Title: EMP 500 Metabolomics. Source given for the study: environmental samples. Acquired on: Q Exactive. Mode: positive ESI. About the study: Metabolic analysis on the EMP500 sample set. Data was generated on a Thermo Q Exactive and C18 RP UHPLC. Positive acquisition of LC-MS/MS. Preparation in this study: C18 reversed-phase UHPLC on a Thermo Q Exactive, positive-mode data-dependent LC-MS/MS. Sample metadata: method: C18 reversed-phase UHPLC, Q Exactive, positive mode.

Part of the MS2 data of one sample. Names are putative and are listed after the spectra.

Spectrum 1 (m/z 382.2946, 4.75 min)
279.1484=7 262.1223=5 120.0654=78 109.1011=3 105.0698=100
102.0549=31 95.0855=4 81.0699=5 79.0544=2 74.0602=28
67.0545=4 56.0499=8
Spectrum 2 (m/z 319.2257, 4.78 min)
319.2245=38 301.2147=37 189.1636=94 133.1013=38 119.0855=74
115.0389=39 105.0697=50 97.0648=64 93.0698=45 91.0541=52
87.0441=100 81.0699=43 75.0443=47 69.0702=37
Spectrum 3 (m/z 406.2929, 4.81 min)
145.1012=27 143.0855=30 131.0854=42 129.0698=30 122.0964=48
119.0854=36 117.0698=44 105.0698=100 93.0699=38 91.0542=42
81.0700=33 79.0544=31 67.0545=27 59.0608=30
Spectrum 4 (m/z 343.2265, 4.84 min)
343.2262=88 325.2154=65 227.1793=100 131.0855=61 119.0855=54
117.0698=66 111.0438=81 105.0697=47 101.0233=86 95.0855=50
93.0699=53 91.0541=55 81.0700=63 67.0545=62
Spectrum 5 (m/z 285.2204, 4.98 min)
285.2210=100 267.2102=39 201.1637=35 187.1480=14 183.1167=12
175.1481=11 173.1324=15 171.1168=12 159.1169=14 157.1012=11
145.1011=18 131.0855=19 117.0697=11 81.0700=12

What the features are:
1 (382.2946): The ion is C22H40NO4+.
Peaks:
- m/z 120.0654 C4H10NO3+
- m/z 105.0698 C8H9+
- m/z 102.0549 C4H8NO2+
- m/z 95.0855 C7H11+
- m/z 81.0699 C6H9+
- m/z 74.0602 C3H8NO+
- m/z 56.0499 C3H6N+
2 (319.2257): C20H31O3+; most likely C20H30O3 as [M+H]+. No structure assigned.
Peaks:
- m/z 319.2245 C20H31O3+ precursor
- m/z 189.1636 C14H21+
- m/z 133.1013 C10H13+
- m/z 119.0855 C9H11+
- m/z 115.0389 C5H7O3+
- m/z 105.0697 C8H9+
- m/z 97.0648 C6H9O+
- m/z 93.0698 C7H9+
- m/z 91.0541 C7H7+
- m/z 87.0441 C4H7O2+
- m/z 81.0699 C6H9+
- m/z 75.0443 C3H7O2+
- m/z 69.0702 C5H9+
3 (406.2929): Level 3: related to FA 20:4 amide of serine, with +CH2 (+14.0157 Da). (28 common, 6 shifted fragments) Formula C24H39NO4, [M+H]+. Most simply one more CH2 (methylated form or homolog), position undetermined. Treat the relationship as a lead only.
Peaks:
- m/z 145.1012 C11H13+
- m/z 143.0855 C11H11+
- m/z 131.0854 C10H11+
- m/z 129.0698 C10H9+
- m/z 119.0854 C9H11+
- m/z 117.0698 C9H9+
- m/z 105.0698 C8H9+
- m/z 93.0699 C7H9+
- m/z 91.0542 C7H7+
- m/z 81.0700 C6H9+
- m/z 79.0544 C6H7+
- m/z 67.0545 C5H7+
4 (343.2265): The ion is C22H31O3+.
Peaks:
- m/z 343.2262 C22H31O3+ precursor
- m/z 325.2154 C22H29O2+ loss of H2O
- m/z 227.1793 C17H23+
- m/z 131.0855 C10H11+
- m/z 119.0855 C9H11+
- m/z 117.0698 C9H9+
- m/z 111.0438 C6H7O2+
- m/z 105.0697 C8H9+
- m/z 101.0233 C4H5O3+
- m/z 95.0855 C7H11+
- m/z 93.0699 C7H9+
- m/z 91.0541 C7H7+
- m/z 81.0700 C6H9+
- m/z 67.0545 C5H7+
5 (285.2204): The ion is C20H29O+. Likely class: Fatty Acyls.
Peaks:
- m/z 285.2210 C20H29O+ precursor
- m/z 267.2102 C20H27+ loss of H2O
- m/z 201.1637 C15H21+ loss of C5H8O
- m/z 187.1480 C14H19+ loss of C6H10O
- m/z 183.1167 C14H15+
- m/z 175.1481 C13H19+
- m/z 173.1324 C13H17+
- m/z 171.1168 C13H15+
- m/z 159.1169 C12H15+
- m/z 157.1012 C12H13+
- m/z 145.1011 C11H13+
- m/z 131.0855 C10H11+
- m/z 117.0697 C9H9+
- m/z 81.0700 C6H9+
